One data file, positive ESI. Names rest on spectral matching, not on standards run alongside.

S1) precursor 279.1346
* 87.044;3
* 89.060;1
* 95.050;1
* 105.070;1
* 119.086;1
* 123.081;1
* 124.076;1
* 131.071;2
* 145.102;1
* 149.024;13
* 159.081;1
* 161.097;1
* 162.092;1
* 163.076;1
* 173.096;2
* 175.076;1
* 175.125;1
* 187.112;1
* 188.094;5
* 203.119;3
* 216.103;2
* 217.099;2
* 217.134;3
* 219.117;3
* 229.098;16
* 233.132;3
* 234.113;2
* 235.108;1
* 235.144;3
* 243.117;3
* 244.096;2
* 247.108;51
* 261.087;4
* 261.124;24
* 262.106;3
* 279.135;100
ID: Ion formula C14H19N2O4+; adduct and structure open. Retention 2.6 min.
Fragment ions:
  279.135 precursor
  261.124 C14H17N2O3+ loss of H2O
  247.108 C13H15N2O3+ loss of CH4O
  235.144 C13H19N2O2+ loss of CO2
  234.113 C13H16NO3+ loss of CH3NO
  229.098 C13H13N2O2+ loss of CH6O2
  217.134 C13H17N2O+ loss of CH2O3
  203.119 C12H15N2O+ loss of C2H4O3
  188.094 C11H12N2O+•
  149.024 C8H5O3+
  131.071 C6H11O3+
  87.044 C4H7O2+

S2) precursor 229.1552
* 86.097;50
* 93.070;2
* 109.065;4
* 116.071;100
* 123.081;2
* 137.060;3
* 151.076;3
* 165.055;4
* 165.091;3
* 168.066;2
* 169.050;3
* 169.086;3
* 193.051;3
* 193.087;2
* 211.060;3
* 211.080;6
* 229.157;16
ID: Likely formula C11H20N2O3 ([M+H]+, ion C11H21N2O3+). Likely class: Carboxylic acids and derivatives. Retention 2.6 min.
Possible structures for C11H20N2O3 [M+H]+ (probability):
  Leucylproline, CC(C)CC(N)C(=O)N1CCCC1C(=O)O, p=0.12
  H-Ile-Pro-OH, CCC(C)C(N)C(=O)N1CCCC1C(=O)O, p=0.11
  not listed, p=0.77
Fragment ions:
  229.157 precursor
  116.071 C5H10NO2+
  109.065 C7H9O+
  86.097 C5H12N+

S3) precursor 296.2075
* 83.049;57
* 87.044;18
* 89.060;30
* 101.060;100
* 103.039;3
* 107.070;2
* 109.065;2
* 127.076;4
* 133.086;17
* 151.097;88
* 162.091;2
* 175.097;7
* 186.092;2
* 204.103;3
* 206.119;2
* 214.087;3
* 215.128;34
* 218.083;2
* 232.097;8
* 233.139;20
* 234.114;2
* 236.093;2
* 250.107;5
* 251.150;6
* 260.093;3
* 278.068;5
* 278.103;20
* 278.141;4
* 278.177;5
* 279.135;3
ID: Likely formula C13H26O6 ([M+NH4]+, ion C13H30NO6+). Retention 2.6 min.
Fragment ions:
  251.150 C11H23O6+ loss of C2H7N
  233.139 C11H21O5+ loss of C2H9NO
  215.128 C11H19O4+ loss of C2H11NO2
  151.097 C6H15O4+
  133.086 C6H13O3+
  101.060 C5H9O2+
  89.060 C4H9O2+
  87.044 C4H7O2+
  83.049 C5H7O+

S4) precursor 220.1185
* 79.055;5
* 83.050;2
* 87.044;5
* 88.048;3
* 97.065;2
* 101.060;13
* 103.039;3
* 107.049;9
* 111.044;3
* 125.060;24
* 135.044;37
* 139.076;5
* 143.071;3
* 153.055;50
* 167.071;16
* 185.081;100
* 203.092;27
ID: Likely formula C9H14O5 ([M+NH4]+, ion C9H18NO5+). Retention 2.7 min.
Fragment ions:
  203.092 C9H15O5+ loss of NH3
  185.081 C9H13O4+ loss of H2O + NH3
  167.071 C9H11O3+ loss of 2 H2O + NH3
  153.055 C8H9O3+ loss of CH9NO2
  139.076 C8H11O2+ loss of CH7NO3
  135.044 C8H7O2+ loss of CH11NO3
  125.060 C7H9O2+ loss of C2H9NO3
  107.049 C7H7O+
  101.060 C5H9O2+
  87.044 C4H7O2+
  79.055 C6H7+

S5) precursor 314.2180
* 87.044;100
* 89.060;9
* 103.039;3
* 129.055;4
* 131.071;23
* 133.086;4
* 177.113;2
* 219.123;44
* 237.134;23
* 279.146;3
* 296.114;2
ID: Ion formula C13H32NO7+; adduct and structure open. This ion alone may not settle the call. Retention 2.7 min.
Fragment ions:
  237.134 C10H21O6+ loss of C3H11NO
  219.123 C10H19O5+ loss of C3H13NO2
  131.071 C6H11O3+
  89.060 C4H9O2+
  87.044 C4H7O2+

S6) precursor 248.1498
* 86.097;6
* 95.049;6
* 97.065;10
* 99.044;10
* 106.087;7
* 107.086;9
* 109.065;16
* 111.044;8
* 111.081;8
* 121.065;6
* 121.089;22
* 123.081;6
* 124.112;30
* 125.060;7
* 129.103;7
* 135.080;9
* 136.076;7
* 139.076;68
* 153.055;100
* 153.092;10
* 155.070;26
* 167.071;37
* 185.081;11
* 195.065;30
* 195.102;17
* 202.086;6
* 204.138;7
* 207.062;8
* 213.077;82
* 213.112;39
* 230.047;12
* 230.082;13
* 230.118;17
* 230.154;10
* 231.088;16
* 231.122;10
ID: Ion formula C11H22NO5+; adduct and structure open. Retention 2.7 min.
Fragment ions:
  213.112 C11H17O4+ loss of H2O + NH3
  195.102 C11H15O3+ loss of 2 H2O + NH3
  185.081 C9H13O4+ loss of C2H9NO
  167.071 C9H11O3+ loss of C2H11NO2
  155.070 C8H11O3+ loss of C3H11NO2
  153.092 C9H13O2+ loss of C2H9NO3
  153.055 C8H9O3+ loss of C3H13NO2
  139.076 C8H11O2+
  135.080 C9H11O+
  125.060 C7H9O2+
  121.065 C8H9O+
  111.081 C7H11O+
  111.044 C6H7O2+
  109.065 C7H9O+
  107.086 C8H11+
  99.044 C5H7O2+
  97.065 C6H9O+
  95.049 C6H7O+

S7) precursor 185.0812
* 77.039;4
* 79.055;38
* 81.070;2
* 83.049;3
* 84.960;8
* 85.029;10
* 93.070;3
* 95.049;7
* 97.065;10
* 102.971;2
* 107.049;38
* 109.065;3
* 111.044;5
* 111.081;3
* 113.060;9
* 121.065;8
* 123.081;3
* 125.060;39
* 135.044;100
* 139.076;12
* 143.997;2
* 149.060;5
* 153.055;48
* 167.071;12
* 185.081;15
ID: Ion formula C9H13O4+; adduct and structure open. Co-elutes with S4, which gives this ion as a fragment: possibly formed in the source. Retention 2.7 min.
Fragment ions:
  185.081 precursor
  167.071 C9H11O3+ loss of H2O
  153.055 C8H9O3+ loss of CH4O
  149.060 C9H9O2+ loss of 2 H2O
  139.076 C8H11O2+ loss of CH2O2
  135.044 C8H7O2+ loss of CH6O2
  125.060 C7H9O2+ loss of C2H4O2
  121.065 C8H9O+ loss of CH2O2 + H2O
  113.060 C6H9O2+ loss of C3H4O2
  111.044 C6H7O2+ loss of C3H6O2
  107.049 C7H7O+ loss of C2H6O3
  97.065 C6H9O+ loss of C3H4O3
  95.049 C6H7O+ loss of C3H6O3
  85.029 C4H5O2+
  79.055 C6H7+

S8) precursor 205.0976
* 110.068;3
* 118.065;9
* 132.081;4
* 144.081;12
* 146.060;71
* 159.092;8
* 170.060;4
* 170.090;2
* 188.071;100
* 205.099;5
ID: Putatively Tryptophan (C11H12N2O2, [M+H]+): NC(Cc1c[nH]c2ccccc12)C(=O)O Alternative with the same formula: O=C(O)CNCc1c[nH]c2ccccc12. Belongs to Organoheterocyclic compounds / Indoles and derivatives. Retention 2.7 min.
Fragment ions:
  205.099 precursor
  188.071 C11H10NO2+ loss of NH3
  170.060 C11H8NO+ loss of H2O + NH3
  159.092 C10H11N2+ loss of CH2O2
  146.060 C9H8NO+ loss of C2H5NO
  144.081 C10H10N+ loss of CH3NO2
  132.081 C9H10N+ loss of C2H3NO2
  118.065 C8H8N+ loss of C3H5NO2

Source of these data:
Source given for the study: environmental samples
MS platform: Q Exactive
Preparation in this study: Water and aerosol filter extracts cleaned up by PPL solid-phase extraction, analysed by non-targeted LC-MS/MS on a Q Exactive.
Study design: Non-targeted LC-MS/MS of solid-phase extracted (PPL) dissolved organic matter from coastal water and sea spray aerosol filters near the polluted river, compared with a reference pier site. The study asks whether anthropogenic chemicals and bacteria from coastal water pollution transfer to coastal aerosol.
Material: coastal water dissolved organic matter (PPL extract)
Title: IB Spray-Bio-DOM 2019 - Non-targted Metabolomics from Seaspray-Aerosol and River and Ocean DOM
